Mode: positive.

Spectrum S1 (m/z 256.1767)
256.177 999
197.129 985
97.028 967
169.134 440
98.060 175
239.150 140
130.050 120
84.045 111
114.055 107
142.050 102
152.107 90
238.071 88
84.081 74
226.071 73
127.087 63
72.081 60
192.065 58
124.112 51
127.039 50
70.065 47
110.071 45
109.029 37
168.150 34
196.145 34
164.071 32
Likely formula C11H21N5O2 ([M+H]+, ion C11H22N5O2+). (p = 0.99). Elutes at 181 s.
Annotated peaks: 70.065 C4H8N+ loss of C7H14N4O2; 72.081 C4H10N+ loss of C7H12N4O2; 84.045 C4H6NO+ loss of C7H16N4O; 84.081 C5H10N+ loss of C6H12N4O2; 97.028 C5H5O2+ loss of C6H17N5; 98.060 C5H8NO+ loss of C6H14N4O; 110.071 C5H8N3+ loss of C6H14N2O2; 114.055 C5H8NO2+ loss of C6H14N4; 124.112 C8H14N+ loss of C3H8N4O2; 127.087 C6H11N2O+ loss of C5H11N3O; 152.107 C9H14NO+ loss of C2H8N4O; 169.134 C9H17N2O+ loss of C2H5N3O; 197.129 C10H17N2O2+ loss of CH5N3; 239.150 C11H19N4O2+ loss of NH3; 256.177 C11H22N5O2+ precursor
Chance of each structure for C11H21N5O2 [M+H]+: CC(C)C1NC(=O)C(CCCNC(=N)N)NC1=O (in silico) 15%; something else 85%

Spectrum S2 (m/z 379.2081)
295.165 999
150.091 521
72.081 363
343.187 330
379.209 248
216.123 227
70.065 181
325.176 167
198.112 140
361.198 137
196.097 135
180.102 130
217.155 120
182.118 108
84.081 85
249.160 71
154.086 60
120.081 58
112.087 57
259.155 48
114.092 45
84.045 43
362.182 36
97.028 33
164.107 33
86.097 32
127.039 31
Likely formula C16H30N2O8 ([M+H]+, ion C16H31N2O8+). Likely class: Carboxylic acids and derivatives. (p = 0.97). Elutes at 181 s.
Annotated peaks: 70.065 C4H8N+; 72.081 C4H10N+; 84.045 C4H6NO+; 84.081 C5H10N+; 114.092 C6H12NO+; 120.081 C8H10N+; 150.091 C9H12NO+; 154.086 C8H12NO2+; 180.102 C10H14NO2+ loss of C6H17NO6; 182.118 C10H16NO2+ loss of C6H15NO6; 196.097 C10H14NO3+ loss of C6H17NO5; 198.112 C10H16NO3+ loss of C6H15NO5; 216.123 C10H18NO4+ loss of C6H13NO4; 217.155 C10H21N2O3+ loss of C6H10O5; 249.160 C14H21N2O2+ loss of C2H10O6; 295.165 C15H23N2O4+ loss of CH8O4; 325.176 C16H25N2O5+ loss of 3 H2O; 343.187 C16H27N2O6+ loss of 2 H2O; 361.198 C16H29N2O7+ loss of H2O; 379.209 C16H31N2O8+ precursor
Chance of each structure for C16H30N2O8 [M+H]+: CC(C)C(NC(=O)C(NCC(=O)C(O)C(O)C(O)CO)C(C)C)C(=O)O (in silico) 12%; CC(C)C(NC(=O)C(NCC1(O)OC(CO)C(O)C1O)C(C)C)C(=O)O (in silico) 4%; something else 84%

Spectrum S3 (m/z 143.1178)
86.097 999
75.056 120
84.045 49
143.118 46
Composition C7H15N2O+; not identified further. (p = 1.00). Elutes at 186 s.
Annotated peaks: 75.056 C2H7N2O+ loss of C5H8; 84.045 C4H6NO+ loss of C3H9N; 86.097 C5H12N+ loss of C2H3NO; 143.118 C7H15N2O+ precursor

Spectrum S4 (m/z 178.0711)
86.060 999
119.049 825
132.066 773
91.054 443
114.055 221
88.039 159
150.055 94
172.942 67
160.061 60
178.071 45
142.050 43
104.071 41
Likely formula C6H11NO5 ([M+H]+, ion C6H12NO5+). Likely class: Carboxylic acids and derivatives. (p = 0.99). Elutes at 195 s.
Annotated peaks: 86.060 C4H8NO+ loss of C2H4O4; 88.039 C3H6NO2+ loss of C3H6O3; 104.071 C4H10NO2+ loss of C2H2O3; 114.055 C5H8NO2+ loss of CH2O2 + H2O; 132.066 C5H10NO3+ loss of CH2O2; 142.050 C6H8NO3+ loss of 2 H2O; 160.061 C6H10NO4+ loss of H2O; 178.071 C6H12NO5+ precursor
Chance of each structure for C6H11NO5 [M+H]+: 2-(carboxymethylamino)-3-hydroxybutanoic acid, CC(O)C(NCC(=O)O)C(=O)O 50%; N-(2-hydroxyethyl)iminodiacetic acid, O=C(O)CN(CCO)CC(=O)O 4%; something else 46%

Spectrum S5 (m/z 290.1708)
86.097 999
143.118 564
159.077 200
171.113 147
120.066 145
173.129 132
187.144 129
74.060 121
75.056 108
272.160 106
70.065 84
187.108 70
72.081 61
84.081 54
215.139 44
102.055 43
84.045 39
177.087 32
Likely formula C12H23N3O5 ([M+H]+, ion C12H24N3O5+). (p = 0.98). Elutes at 199 s.
Annotated peaks: 70.065 C4H8N+; 72.081 C4H10N+; 74.060 C3H8NO+; 75.056 C2H7N2O+; 84.081 C5H10N+; 86.097 C5H12N+; 102.055 C4H8NO2+ loss of C8H16N2O3; 120.066 C4H10NO3+ loss of C8H14N2O2; 143.118 C7H15N2O+ loss of C5H9NO4; 159.077 C6H11N2O3+ loss of C6H13NO2; 171.113 C8H15N2O2+ loss of C4H9NO3; 173.129 C8H17N2O2+ loss of C4H7NO3; 187.108 C8H15N2O3+ loss of C4H9NO2; 187.144 C9H19N2O2+ loss of C3H5NO3; 215.139 C10H19N2O3+ loss of C2H5NO2; 272.160 C12H22N3O4+ loss of H2O
Chance of each structure for C12H23N3O5 [M+H]+: Gly-Ile-Thr, CCC(C)C(NC(=O)CN)C(=O)NC(C(=O)O)C(C)O 23%; Gly-Leu-Thr, CC(C)CC(NC(=O)CN)C(=O)NC(C(=O)O)C(C)O 5%; something else 72%

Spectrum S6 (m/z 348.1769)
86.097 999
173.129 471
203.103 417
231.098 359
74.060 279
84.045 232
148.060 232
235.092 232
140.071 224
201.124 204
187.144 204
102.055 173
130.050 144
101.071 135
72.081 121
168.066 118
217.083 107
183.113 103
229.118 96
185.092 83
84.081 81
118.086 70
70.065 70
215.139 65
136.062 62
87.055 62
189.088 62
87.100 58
Likely formula C14H25N3O7 ([M+H]+, ion C14H26N3O7+). (p = 0.99). Elutes at 201 s.
Annotated peaks: 70.065 C4H8N+; 72.081 C4H10N+; 74.060 C3H8NO+; 84.045 C4H6NO+; 84.081 C5H10N+; 86.097 C5H12N+; 87.055 C3H7N2O+; 101.071 C4H9N2O+; 102.055 C4H8NO2+; 118.086 C5H12NO2+; 130.050 C5H8NO3+; 140.071 C7H10NO2+; 148.060 C5H10NO4+; 168.066 C8H10NO3+ loss of C6H16N2O4; 173.129 C8H17N2O2+ loss of C6H9NO5; 183.113 C9H15N2O2+ loss of C5H11NO5; 185.092 C8H13N2O3+ loss of C6H13NO4; 187.144 C9H19N2O2+ loss of C5H7NO5; 189.088 C7H13N2O4+ loss of C7H13NO3; 201.124 C9H17N2O3+ loss of C5H9NO4; 203.103 C8H15N2O4+ loss of C6H11NO3; 215.139 C10H19N2O3+ loss of C4H7NO4; 217.083 C8H13N2O5+ loss of C6H13NO2; 229.118 C10H17N2O4+ loss of C4H9NO3; 231.098 C9H15N2O5+ loss of C5H11NO2; 235.092 C8H15N2O6+ loss of C6H11NO
Chance of each structure for C14H25N3O7 [M+H]+: Leu-Ser-Glu, CC(C)CC(N)C(=O)NC(CO)C(=O)NC(CCC(=O)O)C(=O)O 14%; something else 86%

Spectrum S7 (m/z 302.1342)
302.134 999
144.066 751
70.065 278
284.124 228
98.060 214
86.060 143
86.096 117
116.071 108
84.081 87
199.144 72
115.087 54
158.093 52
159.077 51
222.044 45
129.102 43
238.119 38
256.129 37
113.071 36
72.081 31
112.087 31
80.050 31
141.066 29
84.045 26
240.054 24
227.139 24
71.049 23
Composition C12H20N3O6+; not identified further. (p = 0.99). Elutes at 203 s.
Annotated peaks: 70.065 C4H8N+; 72.081 C4H10N+; 80.050 C5H6N+; 84.081 C5H10N+; 86.060 C4H8NO+; 86.096 C5H12N+; 98.060 C5H8NO+; 112.087 C5H10N3+ loss of C7H10O6; 113.071 C5H9N2O+ loss of C7H11NO5; 115.087 C5H11N2O+ loss of C7H9NO5; 116.071 C5H10NO2+ loss of C7H10N2O4; 129.102 C6H13N2O+ loss of C6H7NO5; 144.066 C6H10NO3+ loss of C6H10N2O3; 158.093 C6H12N3O2+ loss of C6H8O4; 159.077 C6H11N2O3+ loss of C6H9NO3; 199.144 C10H19N2O2+ loss of C2HNO4; 238.119 C11H16N3O3+ loss of CH2O2 + H2O; 256.129 C11H18N3O4+ loss of CH2O2; 284.124 C12H18N3O5+ loss of H2O; 302.134 C12H20N3O6+ precursor

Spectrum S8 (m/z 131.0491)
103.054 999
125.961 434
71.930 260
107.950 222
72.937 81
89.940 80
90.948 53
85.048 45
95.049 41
Neutral formula C9H8O2 ([M+H-H2O]+); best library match Cinnamic acid, SMILES O=C(O)C=Cc1ccccc1. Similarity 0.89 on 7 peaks. Elutes at 205 s.
Annotated peaks: 103.054 C8H7+ loss of CO

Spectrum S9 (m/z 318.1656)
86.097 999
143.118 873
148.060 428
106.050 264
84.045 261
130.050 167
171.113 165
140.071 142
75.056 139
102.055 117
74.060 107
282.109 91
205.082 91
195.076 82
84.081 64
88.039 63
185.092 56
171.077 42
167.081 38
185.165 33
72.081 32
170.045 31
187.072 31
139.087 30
Likely formula C13H23N3O6 ([M+H]+, ion C13H24N3O6+). (p = 0.94). Elutes at 208 s.
Annotated peaks: 74.060 C3H8NO+; 75.056 C2H7N2O+; 84.045 C4H6NO+; 84.081 C5H10N+; 86.097 C5H12N+; 88.039 C3H6NO2+; 102.055 C4H8NO2+; 106.050 C3H8NO3+; 130.050 C5H8NO3+ loss of C8H16N2O3; 140.071 C7H10NO2+ loss of C6H14N2O4; 143.118 C7H15N2O+ loss of C6H9NO5; 148.060 C5H10NO4+ loss of C8H14N2O2; 171.077 C7H11N2O3+ loss of C6H13NO3; 171.113 C8H15N2O2+ loss of C5H9NO4; 185.092 C8H13N2O3+ loss of C5H11NO3; 205.082 C7H13N2O5+ loss of C6H11NO
Chance of each structure for C13H23N3O6 [M+H]+: Gly-Ile-Glu, CCC(C)C(NC(=O)CN)C(=O)NC(CCC(=O)O)C(=O)O 44%; something else 56%

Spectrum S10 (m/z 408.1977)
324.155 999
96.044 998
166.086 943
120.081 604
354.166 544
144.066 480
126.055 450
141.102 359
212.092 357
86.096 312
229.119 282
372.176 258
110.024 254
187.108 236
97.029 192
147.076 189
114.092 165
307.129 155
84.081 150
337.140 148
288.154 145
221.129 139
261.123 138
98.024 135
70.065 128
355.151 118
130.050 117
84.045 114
Likely formula C16H29N3O9 ([M+H]+, ion C16H30N3O9+). (p = 0.97). Elutes at 209 s.
Annotated peaks: 70.065 C4H8N+; 84.045 C4H6NO+; 84.081 C5H10N+; 86.096 C5H12N+; 96.044 C5H6NO+; 97.029 C5H5O2+; 98.024 C4H4NO2+; 110.024 C5H4NO2+; 114.092 C6H12NO+; 120.081 C8H10N+; 126.055 C6H8NO2+; 130.050 C5H8NO3+; 141.102 C7H13N2O+; 144.066 C6H10NO3+; 147.076 C5H11N2O3+; 166.086 C9H12NO2+; 187.108 C8H15N2O3+; 212.092 C10H14NO4+ loss of C6H16N2O5; 221.129 C12H17N2O2+ loss of C4H13NO7; 229.119 C10H17N2O4+ loss of C6H13NO5; 261.123 C14H17N2O3+ loss of C2H13NO6; 307.129 C15H19N2O5+ loss of CH11NO4; 324.155 C15H22N3O5+ loss of CH8O4; 337.140 C16H21N2O6+ loss of H9NO3; 354.166 C16H24N3O6+ loss of 3 H2O; 355.151 C16H23N2O7+ loss of 2 H2O + NH3; 372.176 C16H26N3O7+ loss of 2 H2O

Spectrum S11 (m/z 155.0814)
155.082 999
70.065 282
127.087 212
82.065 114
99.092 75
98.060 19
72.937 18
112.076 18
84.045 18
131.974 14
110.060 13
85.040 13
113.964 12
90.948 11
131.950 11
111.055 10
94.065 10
Cyclo-prolylglycine, O=C1NCC(=O)N2CCCC12 or a close isomer (C7H10N2O2, [M+H]+). Likely class: Carboxylic acids and derivatives. (p = 0.90). Elutes at 210 s.
Annotated peaks: 70.065 C4H8N+ loss of C3H3NO2; 82.065 C5H8N+ loss of C2H3NO2; 84.045 C4H6NO+ loss of C3H5NO; 85.040 C3H5N2O+ loss of C4H6O; 98.060 C5H8NO+ loss of C2H3NO; 99.092 C5H11N2+ loss of C2O2; 110.060 C6H8NO+ loss of CH3NO; 112.076 C6H10NO+ loss of HNCO; 127.087 C6H11N2O+ loss of CO; 155.082 C7H11N2O2+ precursor
Chance of each structure for C7H10N2O2 [M+H]+: Cyclo-prolylglycine, O=C1NCC(=O)N2CCCC12 90%; something else 10%

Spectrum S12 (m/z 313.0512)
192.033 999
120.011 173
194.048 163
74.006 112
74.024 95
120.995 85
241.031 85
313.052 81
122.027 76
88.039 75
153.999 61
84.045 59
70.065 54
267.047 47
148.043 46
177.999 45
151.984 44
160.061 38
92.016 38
Likely formula C9H16N2O6S2 ([M+H]+, ion C9H17N2O6S2+). Likely class: Carboxylic acids and derivatives. (p = 0.99). Elutes at 210 s.
Annotated peaks: 70.065 C4H8N+; 74.006 C2H4NS+; 74.024 C2H4NO2+; 84.045 C4H6NO+; 88.039 C3H6NO2+; 120.011 C3H6NO2S+ loss of C6H11NO4S; 120.995 C3H5O3S+ loss of C6H12N2O3S; 122.027 C3H8NO2S+ loss of C6H9NO4S; 148.043 C5H10NO2S+ loss of C4H7NO4S; 151.984 C3H6NO2S2+ loss of C6H11NO4; 153.999 C3H8NO2S2+ loss of C6H9NO4; 177.999 C5H8NO2S2+ loss of C4H9NO4; 192.033 C6H10NO4S+ loss of C3H7NO2S; 194.048 C6H12NO4S+ loss of C3H5NO2S; 241.031 C6H13N2O4S2+ loss of C3H4O2; 267.047 C8H15N2O4S2+ loss of CH2O2; 313.052 C9H17N2O6S2+ precursor
Chance of each structure for C9H16N2O6S2 [M+H]+: CC(O)C(=O)NC(CSSCC(N)C(=O)O)C(=O)O (in silico) 22%; something else 78%

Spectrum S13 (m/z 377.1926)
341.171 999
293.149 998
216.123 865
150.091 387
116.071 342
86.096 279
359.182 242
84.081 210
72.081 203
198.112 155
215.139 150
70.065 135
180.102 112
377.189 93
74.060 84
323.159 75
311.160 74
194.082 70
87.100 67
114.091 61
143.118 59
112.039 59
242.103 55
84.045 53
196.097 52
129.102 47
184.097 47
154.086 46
Likely formula C16H28N2O8 ([M+H]+, ion C16H29N2O8+). Likely class: Carboxylic acids and derivatives. (p = 0.90). Elutes at 215 s.
Annotated peaks: 70.065 C4H8N+; 72.081 C4H10N+; 74.060 C3H8NO+; 84.045 C4H6NO+; 84.081 C5H10N+; 86.096 C5H12N+; 112.039 C5H6NO2+; 114.091 C6H12NO+; 116.071 C5H10NO2+; 129.102 C6H13N2O+; 143.118 C7H15N2O+; 150.091 C9H12NO+; 154.086 C8H12NO2+; 180.102 C10H14NO2+ loss of C6H15NO6; 184.097 C9H14NO3+ loss of C7H15NO5; 194.082 C10H12NO3+ loss of C6H17NO5; 196.097 C10H14NO3+ loss of C6H15NO5; 198.112 C10H16NO3+ loss of C6H13NO5; 215.139 C10H19N2O3+ loss of C6H10O5; 216.123 C10H18NO4+ loss of C6H11NO4; 242.103 C11H16NO5+ loss of C5H13NO3; 293.149 C15H21N2O4+ loss of CH8O4; 311.160 C15H23N2O5+ loss of CH6O3; 323.159 C16H23N2O5+ loss of 3 H2O; 341.171 C16H25N2O6+ loss of 2 H2O; 359.182 C16H27N2O7+ loss of H2O; 377.189 C16H29N2O8+ precursor
Chance of each structure for C16H28N2O8 [M+H]+: CC(C)C(NCC(=O)C(O)C(O)C(O)CO)C(=O)N1CCCC1C(=O)O (in silico) 9%; CC(C)C(NCC1(O)OC(CO)C(O)C1O)C(=O)N1CCCC1C(=O)O (in silico) 5%; something else 86%

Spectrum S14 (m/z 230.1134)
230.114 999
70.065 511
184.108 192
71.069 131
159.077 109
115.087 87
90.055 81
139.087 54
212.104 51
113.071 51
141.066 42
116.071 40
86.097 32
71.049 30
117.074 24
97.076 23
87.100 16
Composition C9H16N3O4+; not identified further. (p = 0.99). Elutes at 216 s.
Annotated peaks: 70.065 C4H8N+ loss of C5H8N2O4; 71.049 C4H7O+ loss of C5H9N3O3; 86.097 C5H12N+ loss of C4H4N2O4; 90.055 C3H8NO2+ loss of C6H8N2O2; 97.076 C5H9N2+ loss of C4H7NO4; 113.071 C5H9N2O+ loss of C4H7NO3; 115.087 C5H11N2O+ loss of C4H5NO3; 116.071 C5H10NO2+ loss of C4H6N2O2; 139.087 C7H11N2O+ loss of C2H5NO3; 141.066 C6H9N2O2+ loss of C3H7NO2; 159.077 C6H11N2O3+ loss of C3H5NO; 184.108 C8H14N3O2+ loss of CH2O2; 212.104 C9H14N3O3+ loss of H2O; 230.114 C9H16N3O4+ precursor

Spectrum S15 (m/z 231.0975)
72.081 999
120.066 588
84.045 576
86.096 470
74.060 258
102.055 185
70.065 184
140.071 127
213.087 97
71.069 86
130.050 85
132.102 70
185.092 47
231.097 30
Composition C9H15N2O5+; not identified further. Likely class: Carboxylic acids and derivatives. (p = 1.00). Elutes at 228 s.
Annotated peaks: 70.065 C4H8N+ loss of C5H7NO5; 72.081 C4H10N+ loss of C5H5NO5; 74.060 C3H8NO+ loss of C6H7NO4; 84.045 C4H6NO+ loss of C5H9NO4; 86.096 C5H12N+ loss of C4H3NO5; 102.055 C4H8NO2+ loss of C5H7NO3; 120.066 C4H10NO3+ loss of C5H5NO2; 130.050 C5H8NO3+ loss of C4H7NO2; 132.102 C6H14NO2+ loss of C3HNO3; 140.071 C7H10NO2+ loss of C2H5NO3; 185.092 C8H13N2O3+ loss of CH2O2; 213.087 C9H13N2O4+ loss of H2O; 231.097 C9H15N2O5+ precursor
Chance of each structure: Glu-Thr, CC(O)C(NC(=O)C(N)CCC(=O)O)C(=O)O as [M+H-H2O]+ 18%; CC(O)C(NC(=O)C1CCC(=O)N1)C(=O)O as [M+H]+ 14%; something else 68%

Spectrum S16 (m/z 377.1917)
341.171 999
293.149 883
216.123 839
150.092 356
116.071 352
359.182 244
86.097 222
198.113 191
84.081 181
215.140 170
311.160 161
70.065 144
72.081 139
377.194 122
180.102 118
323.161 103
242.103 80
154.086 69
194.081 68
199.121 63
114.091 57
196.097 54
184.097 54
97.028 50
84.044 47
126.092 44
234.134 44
Likely formula C16H28N2O8 ([M+H]+, ion C16H29N2O8+). Likely class: Carboxylic acids and derivatives. (p = 0.90). Elutes at 237 s.
Annotated peaks: 70.065 C4H8N+; 72.081 C4H10N+; 84.044 C4H6NO+; 84.081 C5H10N+; 86.097 C5H12N+; 97.028 C5H5O2+; 114.091 C6H12NO+; 116.071 C5H10NO2+; 126.092 C7H12NO+; 150.092 C9H12NO+; 154.086 C8H12NO2+; 180.102 C10H14NO2+ loss of C6H15NO6; 184.097 C9H14NO3+ loss of C7H15NO5; 194.081 C10H12NO3+ loss of C6H17NO5; 196.097 C10H14NO3+ loss of C6H15NO5; 198.113 C10H16NO3+ loss of C6H13NO5; 215.140 C10H19N2O3+ loss of C6H10O5; 216.123 C10H18NO4+ loss of C6H11NO4; 234.134 C10H20NO5+ loss of C6H9NO3; 242.103 C11H16NO5+ loss of C5H13NO3; 293.149 C15H21N2O4+ loss of CH8O4; 311.160 C15H23N2O5+ loss of CH6O3; 323.161 C16H23N2O5+ loss of 3 H2O; 341.171 C16H25N2O6+ loss of 2 H2O; 359.182 C16H27N2O7+ loss of H2O; 377.194 C16H29N2O8+ precursor
Chance of each structure for C16H28N2O8 [M+H]+: CC(C)C(NCC(=O)C(O)C(O)C(O)CO)C(=O)N1CCCC1C(=O)O (in silico) 9%; CC(C)C(NCC1(O)OC(CO)C(O)C1O)C(=O)N1CCCC1C(=O)O (in silico) 5%; something else 86%

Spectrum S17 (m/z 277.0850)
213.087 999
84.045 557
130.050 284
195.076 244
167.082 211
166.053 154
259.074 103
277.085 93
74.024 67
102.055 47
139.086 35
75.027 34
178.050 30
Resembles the [M+H]+ spectrum of PyroGlu-Met (CSCCC(NC(=O)C1CCC(=O)N1)C(=O)O, m/z 261.0904); the precursor differs by +O. 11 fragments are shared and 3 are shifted. Formula C10H16N2O5S, [M+H]+. The formula is firmer than the structure. Elutes at 238 s.
Annotated peaks: 84.045 C4H6NO+ loss of C6H11NO4S; 102.055 C4H8NO2+ loss of C6H9NO3S; 130.050 C5H8NO3+ loss of C5H9NO2S; 139.086 C7H11N2O+ loss of C3H6O4S; 166.053 C5H12NO3S+ loss of C5H5NO2; 167.082 C8H11N2O2+ loss of C2H6O3S; 195.076 C9H11N2O3+ loss of CH6O2S; 213.087 C9H13N2O4+ loss of CH4OS; 259.074 C10H15N2O4S+ loss of H2O; 277.085 C10H17N2O5S+ precursor

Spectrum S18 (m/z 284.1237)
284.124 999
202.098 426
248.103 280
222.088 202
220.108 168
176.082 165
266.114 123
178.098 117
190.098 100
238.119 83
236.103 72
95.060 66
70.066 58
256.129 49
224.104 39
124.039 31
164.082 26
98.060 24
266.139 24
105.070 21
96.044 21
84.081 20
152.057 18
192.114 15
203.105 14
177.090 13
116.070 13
Composition C12H18N3O5+; not identified further. (p = 1.00). Elutes at 241 s.
Annotated peaks: 70.066 C4H8N+; 84.081 C5H10N+; 95.060 C5H7N2+ loss of C7H11NO5; 96.044 C5H6NO+ loss of C7H12N2O4; 98.060 C5H8NO+ loss of C7H10N2O4; 105.070 C8H9+ loss of C4H9N3O5; 124.039 C6H6NO2+ loss of C6H12N2O3; 164.082 C8H10N3O+ loss of C4H8O4; 176.082 C9H10N3O+ loss of C3H8O4; 178.098 C9H12N3O+ loss of C3H6O4; 190.098 C10H12N3O+ loss of C2H6O4; 202.098 C11H12N3O+ loss of CH6O4; 220.108 C11H14N3O2+ loss of CH2O2 + H2O; 222.088 C10H12N3O3+ loss of C2H6O2; 224.104 C10H14N3O3+ loss of C2H4O2; 236.103 C11H14N3O3+ loss of CH4O2; 238.119 C11H16N3O3+ loss of CH2O2; 248.103 C12H14N3O3+ loss of 2 H2O; 256.129 C11H18N3O4+ loss of CO; 266.114 C12H16N3O4+ loss of H2O; 284.124 C12H18N3O5+ precursor

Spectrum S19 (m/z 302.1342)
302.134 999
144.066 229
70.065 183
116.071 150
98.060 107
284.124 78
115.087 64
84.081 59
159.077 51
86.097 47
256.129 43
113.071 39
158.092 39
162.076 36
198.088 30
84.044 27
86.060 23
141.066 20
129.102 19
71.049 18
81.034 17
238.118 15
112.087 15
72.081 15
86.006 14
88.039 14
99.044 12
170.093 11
Composition C12H20N3O6+; not identified further. (p = 0.99). Elutes at 243 s.
Annotated peaks: 70.065 C4H8N+; 71.049 C4H7O+; 72.081 C4H10N+; 81.034 C5H5O+; 84.044 C4H6NO+; 84.081 C5H10N+; 86.060 C4H8NO+; 86.097 C5H12N+; 88.039 C3H6NO2+; 98.060 C5H8NO+; 99.044 C5H7O2+; 112.087 C5H10N3+ loss of C7H10O6; 113.071 C5H9N2O+ loss of C7H11NO5; 115.087 C5H11N2O+ loss of C7H9NO5; 116.071 C5H10NO2+ loss of C7H10N2O4; 129.102 C6H13N2O+ loss of C6H7NO5; 141.066 C6H9N2O2+ loss of C6H11NO4; 144.066 C6H10NO3+ loss of C6H10N2O3; 158.092 C6H12N3O2+ loss of C6H8O4; 159.077 C6H11N2O3+ loss of C6H9NO3; 162.076 C6H12NO4+ loss of C6H8N2O2; 170.093 C7H12N3O2+ loss of C5H8O4; 198.088 C8H12N3O3+ loss of C4H8O3; 238.118 C11H16N3O3+ loss of CH2O2 + H2O; 256.129 C11H18N3O4+ loss of CH2O2; 284.124 C12H18N3O5+ loss of H2O; 302.134 C12H20N3O6+ precursor

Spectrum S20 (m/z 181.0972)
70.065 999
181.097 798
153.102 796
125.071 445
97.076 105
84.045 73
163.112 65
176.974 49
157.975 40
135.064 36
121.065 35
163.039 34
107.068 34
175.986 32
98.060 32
Composition C9H13N2O2+; not identified further. (p = 1.00). Elutes at 249 s.
Annotated peaks: 70.065 C4H8N+ loss of C5H5NO2; 84.045 C4H6NO+ loss of C5H7NO; 97.076 C5H9N2+ loss of C4H4O2; 125.071 C6H9N2O+ loss of C3H4O; 153.102 C8H13N2O+ loss of CO; 181.097 C9H13N2O2+ precursor
Chance of each structure: O=C1NC(CCO)C(=O)N2CCCC12 as [M+H-H2O]+ 13%; CC=C1NC(=O)C2CCCN2C1=O as [M+H]+ 10%; something else 77%

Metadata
Acquired on: Q Exactive
Run type: blank
Method: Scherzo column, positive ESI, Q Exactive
Dataset: Tomato Endophyte Positive Mode
Repository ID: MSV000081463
